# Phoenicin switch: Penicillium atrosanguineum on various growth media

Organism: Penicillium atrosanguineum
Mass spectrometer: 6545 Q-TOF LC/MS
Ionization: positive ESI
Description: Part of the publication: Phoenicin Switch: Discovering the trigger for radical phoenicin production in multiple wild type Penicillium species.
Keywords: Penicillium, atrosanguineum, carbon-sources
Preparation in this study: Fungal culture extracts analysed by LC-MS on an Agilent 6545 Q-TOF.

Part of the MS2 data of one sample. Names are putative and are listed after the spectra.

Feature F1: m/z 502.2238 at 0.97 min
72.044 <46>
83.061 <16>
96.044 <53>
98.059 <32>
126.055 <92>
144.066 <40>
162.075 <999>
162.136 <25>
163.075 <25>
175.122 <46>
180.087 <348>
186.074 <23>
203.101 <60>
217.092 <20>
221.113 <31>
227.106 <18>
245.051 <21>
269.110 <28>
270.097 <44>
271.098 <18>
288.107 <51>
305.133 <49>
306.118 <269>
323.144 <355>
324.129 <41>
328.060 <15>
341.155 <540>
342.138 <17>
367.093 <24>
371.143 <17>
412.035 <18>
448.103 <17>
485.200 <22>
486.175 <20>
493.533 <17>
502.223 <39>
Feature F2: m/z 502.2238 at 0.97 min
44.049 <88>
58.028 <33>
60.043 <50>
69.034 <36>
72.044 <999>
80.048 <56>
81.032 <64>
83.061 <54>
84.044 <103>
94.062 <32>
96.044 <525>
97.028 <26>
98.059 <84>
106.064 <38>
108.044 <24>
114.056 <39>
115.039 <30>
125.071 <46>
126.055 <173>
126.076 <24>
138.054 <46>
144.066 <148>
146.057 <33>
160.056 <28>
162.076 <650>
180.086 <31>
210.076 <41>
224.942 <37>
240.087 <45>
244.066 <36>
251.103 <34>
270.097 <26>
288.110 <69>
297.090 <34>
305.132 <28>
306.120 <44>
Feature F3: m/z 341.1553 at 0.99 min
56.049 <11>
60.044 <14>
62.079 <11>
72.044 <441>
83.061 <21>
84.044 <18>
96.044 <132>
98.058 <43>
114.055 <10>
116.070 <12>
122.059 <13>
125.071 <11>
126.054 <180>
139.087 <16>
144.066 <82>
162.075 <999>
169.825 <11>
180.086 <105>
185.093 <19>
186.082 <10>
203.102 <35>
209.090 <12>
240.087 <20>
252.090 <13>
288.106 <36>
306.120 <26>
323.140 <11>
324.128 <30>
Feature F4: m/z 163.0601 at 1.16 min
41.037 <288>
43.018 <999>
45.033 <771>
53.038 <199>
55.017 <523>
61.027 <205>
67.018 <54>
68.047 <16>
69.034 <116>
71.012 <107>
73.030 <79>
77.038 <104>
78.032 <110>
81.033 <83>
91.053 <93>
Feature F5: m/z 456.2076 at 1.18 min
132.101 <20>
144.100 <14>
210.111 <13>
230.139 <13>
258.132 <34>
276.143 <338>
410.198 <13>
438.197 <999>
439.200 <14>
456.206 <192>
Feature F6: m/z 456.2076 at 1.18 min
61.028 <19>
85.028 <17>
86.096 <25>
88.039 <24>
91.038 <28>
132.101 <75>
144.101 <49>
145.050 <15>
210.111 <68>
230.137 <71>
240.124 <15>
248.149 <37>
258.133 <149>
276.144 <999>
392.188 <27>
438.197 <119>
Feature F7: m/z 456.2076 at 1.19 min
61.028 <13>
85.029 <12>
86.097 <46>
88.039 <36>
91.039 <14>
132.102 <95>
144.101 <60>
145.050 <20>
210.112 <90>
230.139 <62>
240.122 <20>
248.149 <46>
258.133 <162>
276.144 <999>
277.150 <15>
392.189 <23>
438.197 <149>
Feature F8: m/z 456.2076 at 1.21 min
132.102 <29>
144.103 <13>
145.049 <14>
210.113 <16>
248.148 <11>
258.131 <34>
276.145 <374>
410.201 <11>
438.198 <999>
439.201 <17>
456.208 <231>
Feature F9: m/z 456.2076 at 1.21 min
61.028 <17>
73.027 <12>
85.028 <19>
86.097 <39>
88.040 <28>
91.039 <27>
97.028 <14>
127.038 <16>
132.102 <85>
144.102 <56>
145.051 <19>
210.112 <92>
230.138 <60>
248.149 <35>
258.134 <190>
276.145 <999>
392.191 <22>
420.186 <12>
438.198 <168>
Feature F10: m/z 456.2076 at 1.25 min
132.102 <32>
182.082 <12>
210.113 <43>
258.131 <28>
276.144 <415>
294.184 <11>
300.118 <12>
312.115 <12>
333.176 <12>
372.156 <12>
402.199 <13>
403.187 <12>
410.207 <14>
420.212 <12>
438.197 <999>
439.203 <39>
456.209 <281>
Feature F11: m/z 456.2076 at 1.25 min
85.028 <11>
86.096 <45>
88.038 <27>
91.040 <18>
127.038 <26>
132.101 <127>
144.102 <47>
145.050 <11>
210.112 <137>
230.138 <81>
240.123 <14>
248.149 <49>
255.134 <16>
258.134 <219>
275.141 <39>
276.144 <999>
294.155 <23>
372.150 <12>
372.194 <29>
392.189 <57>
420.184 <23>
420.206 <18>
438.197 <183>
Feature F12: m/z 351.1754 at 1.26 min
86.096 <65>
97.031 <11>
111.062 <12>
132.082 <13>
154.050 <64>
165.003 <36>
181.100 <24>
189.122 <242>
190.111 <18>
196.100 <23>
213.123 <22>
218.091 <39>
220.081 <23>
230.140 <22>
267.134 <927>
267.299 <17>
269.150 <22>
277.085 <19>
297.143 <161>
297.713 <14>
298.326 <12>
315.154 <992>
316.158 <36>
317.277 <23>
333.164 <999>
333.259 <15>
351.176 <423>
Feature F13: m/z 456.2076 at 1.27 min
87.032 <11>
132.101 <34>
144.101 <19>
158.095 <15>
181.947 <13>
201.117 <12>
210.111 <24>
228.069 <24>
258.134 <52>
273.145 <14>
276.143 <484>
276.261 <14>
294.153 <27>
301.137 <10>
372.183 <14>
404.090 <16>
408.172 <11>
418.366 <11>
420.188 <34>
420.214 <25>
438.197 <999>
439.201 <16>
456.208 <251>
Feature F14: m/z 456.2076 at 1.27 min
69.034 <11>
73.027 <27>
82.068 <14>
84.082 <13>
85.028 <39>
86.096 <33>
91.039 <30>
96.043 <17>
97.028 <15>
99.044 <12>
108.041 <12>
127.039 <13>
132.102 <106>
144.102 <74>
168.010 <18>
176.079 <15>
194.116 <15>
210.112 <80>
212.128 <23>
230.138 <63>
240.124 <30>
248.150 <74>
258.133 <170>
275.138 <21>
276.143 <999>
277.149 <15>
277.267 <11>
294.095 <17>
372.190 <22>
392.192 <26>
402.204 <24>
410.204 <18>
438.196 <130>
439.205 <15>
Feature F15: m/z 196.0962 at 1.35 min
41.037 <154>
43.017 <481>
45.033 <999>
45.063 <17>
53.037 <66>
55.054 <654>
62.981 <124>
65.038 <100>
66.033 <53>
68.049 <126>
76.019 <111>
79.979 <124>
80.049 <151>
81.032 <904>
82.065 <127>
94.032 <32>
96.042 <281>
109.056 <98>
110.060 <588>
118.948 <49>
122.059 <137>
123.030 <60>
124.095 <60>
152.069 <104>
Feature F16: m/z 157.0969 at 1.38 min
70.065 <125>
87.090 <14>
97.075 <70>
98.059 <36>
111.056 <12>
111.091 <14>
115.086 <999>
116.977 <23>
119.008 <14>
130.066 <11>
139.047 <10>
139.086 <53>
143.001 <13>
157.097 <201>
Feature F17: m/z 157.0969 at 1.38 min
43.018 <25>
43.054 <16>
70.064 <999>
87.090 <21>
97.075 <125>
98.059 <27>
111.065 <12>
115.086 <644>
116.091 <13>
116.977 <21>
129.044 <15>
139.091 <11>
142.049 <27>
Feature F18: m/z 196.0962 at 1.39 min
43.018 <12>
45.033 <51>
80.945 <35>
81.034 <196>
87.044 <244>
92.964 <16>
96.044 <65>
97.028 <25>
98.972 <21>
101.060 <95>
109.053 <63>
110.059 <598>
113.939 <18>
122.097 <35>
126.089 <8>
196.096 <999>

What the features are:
F1 (502.2238): Likely formula C18H35N3O13 ([M+H]+, ion C18H36N3O13+).
Peaks: 502.223 precursor | 341.155 C12H25N2O9+ | 324.129 C12H22NO9+ | 323.144 C12H23N2O8+ | 306.118 C12H20NO8+ | 305.133 C12H21N2O7+ | 270.097 C12H16NO6+ | 203.101 C8H15N2O4+ | 180.087 C6H14NO5+ | 175.122 C11H15N2+ | 162.075 C6H12NO4+ | 144.066 C6H10NO3+ | 126.055 C6H8NO2+ | 96.044 C5H6NO+ | 72.044 C3H6NO+
Possible structures for C18H35N3O13 [M+H]+ (probability): Chitintriose, NC(C=O)C(O)C(OC1OC(CO)C(OC2OC(CO)C(O)C(O)C2N)C(O)C1N)C(O)CO, p=17% | Glucosaminide, NC1C(OC2C(CO)OC(OC3C(CO)OC(O)C(N)C3O)C(N)C2O)OC(CO)C(O)C1O, p=14% | none of these, p=69%
F2 (502.2238): Likely formula C18H35N3O13 ([M+H]+, ion C18H36N3O13+). Class: Organooxygen compounds.
Peaks: 240.087 C11H14NO5+ | 210.076 C10H12NO4+ | 162.076 C6H12NO4+ | 144.066 C6H10NO3+ | 138.054 C7H8NO2+ | 126.055 C6H8NO2+ | 125.071 C6H9N2O+ | 98.059 C5H8NO+ | 96.044 C5H6NO+ | 84.044 C4H6NO+ | 83.061 C4H7N2+ | 72.044 C3H6NO+ | 60.043 C2H6NO+ | 44.049 C2H6N+
Possible structures for C18H35N3O13 [M+H]+ (probability): Glucosaminide, NC1C(OC2C(CO)OC(OC3C(CO)OC(O)C(N)C3O)C(N)C2O)OC(CO)C(O)C1O, p=11% | Chitintriose, NC(C=O)C(O)C(OC1OC(CO)C(OC2OC(CO)C(O)C(O)C2N)C(O)C1N)C(O)CO, p=7% | none of these, p=82%
F3 (341.1553): Composition C12H25N2O9+; not identified further. Class: Organooxygen compounds.
Peaks: 180.086 C6H14NO5+ | 162.075 C6H12NO4+ | 126.054 C6H8NO2+ | 96.044 C5H6NO+ | 72.044 C3H6NO+
F4 (163.0601): Composition C6H11O5+; not identified further.
Peaks: 81.033 C5H5O+ (loss of CH6O4) | 71.012 C3H3O2+ (loss of C3H8O3) | 69.034 C4H5O+ (loss of C2H6O4) | 67.018 C4H3O+ (loss of C2H8O4) | 61.027 C2H5O2+ | 55.017 C3H3O+ | 53.038 C4H5+ | 45.033 C2H5O+ | 43.018 C2H3O+ | 41.037 C3H5+
F5 (456.2076): Likely formula C18H33NO12 ([M+H]+, ion C18H34NO12+).
Peaks: 456.206 precursor | 438.197 C18H32NO11+ (loss of H2O) | 276.143 C12H22NO6+
Possible structures for C18H33NO12 [M+H]+ (probability): CC(C)CC(NCC1(O)OCC(O)C(OC2OC(CO)C(O)C(O)C2O)C1O)C(=O)O, p=30% | CC(C)CC(NCC1(O)OC(CO)C(OC2OC(CO)C(O)C(O)C2O)C1O)C(=O)O, p=20% | none of these, p=50%
F6 (456.2076): Likely formula C18H33NO12 ([M+H]+, ion C18H34NO12+).
Peaks: 438.197 C18H32NO11+ (loss of H2O) | 276.144 C12H22NO6+ | 258.133 C12H20NO5+ | 230.137 C11H20NO4+ | 210.111 C11H16NO3+ | 144.101 C7H14NO2+ | 132.101 C6H14NO2+
Possible structures for C18H33NO12 [M+H]+ (probability): CC(C)CC(NCC1(O)OCC(O)C(OC2OC(CO)C(O)C(O)C2O)C1O)C(=O)O, p=23% | CC(C)CC(NCC1(O)OC(CO)C(OC2OC(CO)C(O)C(O)C2O)C1O)C(=O)O, p=13% | none of these, p=64%
F7 (456.2076): Likely formula C18H33NO12 ([M+H]+, ion C18H34NO12+).
Peaks: 438.197 C18H32NO11+ (loss of H2O) | 276.144 C12H22NO6+ | 258.133 C12H20NO5+ | 248.149 C11H22NO5+ | 230.139 C11H20NO4+ | 210.112 C11H16NO3+ | 144.101 C7H14NO2+ | 132.102 C6H14NO2+ | 86.097 C5H12N+
Possible structures for C18H33NO12 [M+H]+ (probability): CC(C)CC(NCC1(O)OCC(O)C(OC2OC(CO)C(O)C(O)C2O)C1O)C(=O)O, p=23% | CC(C)CC(NCC1(O)OC(CO)C(OC2OC(CO)C(O)C(O)C2O)C1O)C(=O)O, p=13% | none of these, p=64%
F8 (456.2076): Likely formula C18H33NO12 ([M+H]+, ion C18H34NO12+).
Peaks: 456.208 precursor | 438.198 C18H32NO11+ (loss of H2O) | 276.145 C12H22NO6+
Possible structures for C18H33NO12 [M+H]+ (probability): CC(C)CC(NCC1(O)OCC(O)C(OC2OC(CO)C(O)C(O)C2O)C1O)C(=O)O, p=30% | CC(C)CC(NCC1(O)OC(CO)C(OC2OC(CO)C(O)C(O)C2O)C1O)C(=O)O, p=20% | none of these, p=50%
F9 (456.2076): Likely formula C18H33NO12 ([M+H]+, ion C18H34NO12+).
Peaks: 438.198 C18H32NO11+ (loss of H2O) | 276.145 C12H22NO6+ | 258.134 C12H20NO5+ | 230.138 C11H20NO4+ | 210.112 C11H16NO3+ | 144.102 C7H14NO2+ | 132.102 C6H14NO2+
Possible structures for C18H33NO12 [M+H]+ (probability): CC(C)CC(NCC1(O)OCC(O)C(OC2OC(CO)C(O)C(O)C2O)C1O)C(=O)O, p=23% | CC(C)CC(NCC1(O)OC(CO)C(OC2OC(CO)C(O)C(O)C2O)C1O)C(=O)O, p=13% | none of these, p=64%
F10 (456.2076): Likely formula C18H33NO12 ([M+H]+, ion C18H34NO12+).
Peaks: 456.209 precursor | 438.197 C18H32NO11+ (loss of H2O) | 276.144 C12H22NO6+ | 210.113 C11H16NO3+
Possible structures for C18H33NO12 [M+H]+ (probability): CC(C)CC(NCC1(O)OCC(O)C(OC2OC(CO)C(O)C(O)C2O)C1O)C(=O)O, p=30% | CC(C)CC(NCC1(O)OC(CO)C(OC2OC(CO)C(O)C(O)C2O)C1O)C(=O)O, p=20% | none of these, p=50%
F11 (456.2076): Likely formula C18H33NO12 ([M+H]+, ion C18H34NO12+).
Peaks: 438.197 C18H32NO11+ (loss of H2O) | 392.189 C17H30NO9+ (loss of CH2O2 + H2O) | 276.144 C12H22NO6+ | 258.134 C12H20NO5+ | 248.149 C11H22NO5+ | 230.138 C11H20NO4+ | 210.112 C11H16NO3+ | 144.102 C7H14NO2+ | 132.101 C6H14NO2+ | 86.096 C5H12N+
Possible structures for C18H33NO12 [M+H]+ (probability): CC(C)CC(NCC1(O)OCC(O)C(OC2OC(CO)C(O)C(O)C2O)C1O)C(=O)O, p=23% | CC(C)CC(NCC1(O)OC(CO)C(OC2OC(CO)C(O)C(O)C2O)C1O)C(=O)O, p=13% | none of these, p=64%
F12 (351.1754): Likely formula C14H26N2O8 ([M+H]+, ion C14H27N2O8+).
Peaks: 351.176 precursor | 333.164 C14H25N2O7+ (loss of H2O) | 315.154 C14H23N2O6+ (loss of 2 H2O) | 297.143 C14H21N2O5+ (loss of 3 H2O) | 267.134 C13H19N2O4+ (loss of CH8O4) | 189.122 C8H17N2O3+ | 86.096 C5H12N+
Possible structures for C14H26N2O8 [M+H]+ (probability): CC(C)CC(NC(=O)CNCC(=O)C(O)C(O)C(O)CO)C(=O)O (in silico), p=9% | CC(C)CC(NC(=O)CNC(C=O)C(O)C(O)C(O)CO)C(=O)O (in silico), p=8% | none of these, p=83%
F13 (456.2076): Likely formula C18H33NO12 ([M+H]+, ion C18H34NO12+).
Peaks: 456.208 precursor | 438.197 C18H32NO11+ (loss of H2O) | 276.143 C12H22NO6+ | 258.134 C12H20NO5+
Possible structures for C18H33NO12 [M+H]+ (probability): CC(C)CC(NCC1(O)OCC(O)C(OC2OC(CO)C(O)C(O)C2O)C1O)C(=O)O, p=30% | CC(C)CC(NCC1(O)OC(CO)C(OC2OC(CO)C(O)C(O)C2O)C1O)C(=O)O, p=20% | none of these, p=50%
F14 (456.2076): Likely formula C18H33NO12 ([M+H]+, ion C18H34NO12+).
Peaks: 438.196 C18H32NO11+ (loss of H2O) | 276.143 C12H22NO6+ | 258.133 C12H20NO5+ | 248.150 C11H22NO5+ | 230.138 C11H20NO4+ | 210.112 C11H16NO3+ | 144.102 C7H14NO2+ | 132.102 C6H14NO2+
Possible structures for C18H33NO12 [M+H]+ (probability): CC(C)CC(NCC1(O)OCC(O)C(OC2OC(CO)C(O)C(O)C2O)C1O)C(=O)O, p=23% | CC(C)CC(NCC1(O)OC(CO)C(OC2OC(CO)C(O)C(O)C2O)C1O)C(=O)O, p=13% | none of these, p=64%
F15 (196.0962): Composition C10H14NO3+; not identified further.
Peaks: 152.069 C8H10NO2+ (loss of C2H4O) | 122.059 C7H8NO+ (loss of C3H6O2) | 110.060 C6H8NO+ (loss of C4H6O2) | 82.065 C5H8N+ | 81.032 C5H5O+ | 80.049 C5H6N+ | 68.049 C4H6N+ | 66.033 C4H4N+ | 65.038 C5H5+ | 55.054 C4H7+ | 53.037 C4H5+ | 45.033 C2H5O+ | 43.017 C2H3O+
F16 (157.0969): Likely formula C7H12N2O2 ([M+H]+, ion C7H13N2O2+).
Peaks: 157.097 precursor | 139.086 C7H11N2O+ (loss of H2O) | 115.086 C5H11N2O+ (loss of C2H2O) | 97.075 C5H9N2+ (loss of C2H4O2) | 70.065 C4H8N+ (loss of C3H5NO2)
Possible structures for C7H12N2O2 [M+H]+ (probability): CC(=O)NC1CCCNC1=O, p=33% | none of these, p=67%
F17 (157.0969): Likely formula C7H12N2O2 ([M+H]+, ion C7H13N2O2+).
Peaks: 115.086 C5H11N2O+ (loss of C2H2O) | 97.075 C5H9N2+ (loss of C2H4O2) | 70.064 C4H8N+ (loss of C3H5NO2)
Possible structures (probability): CC(=O)NC1CCCNC1=O as [M+H]+, p=26% | N-(1-formylpyrrolidin-2-yl)acetamide, CC(=O)NC1CCCN1C=O as [M+H]+, p=5% | N-Alpha-Acetyl-Ornithine, CC(=O)NC(CCCN)C(=O)O as [M+H-H2O]+, p=3% | none of these, p=66%
F18 (196.0962): Composition C10H14NO3+; not identified further.
Peaks: 196.096 precursor | 122.097 C8H12N+ (loss of C2H2O3) | 110.059 C6H8NO+ (loss of C4H6O2) | 109.053 C6H7NO+• | 101.060 C5H9O2+ (loss of C5H5NO) | 97.028 C5H5O2+ (loss of C5H9NO) | 96.044 C5H6NO+ | 87.044 C4H7O2+ | 81.034 C5H5O+ | 45.033 C2H5O+
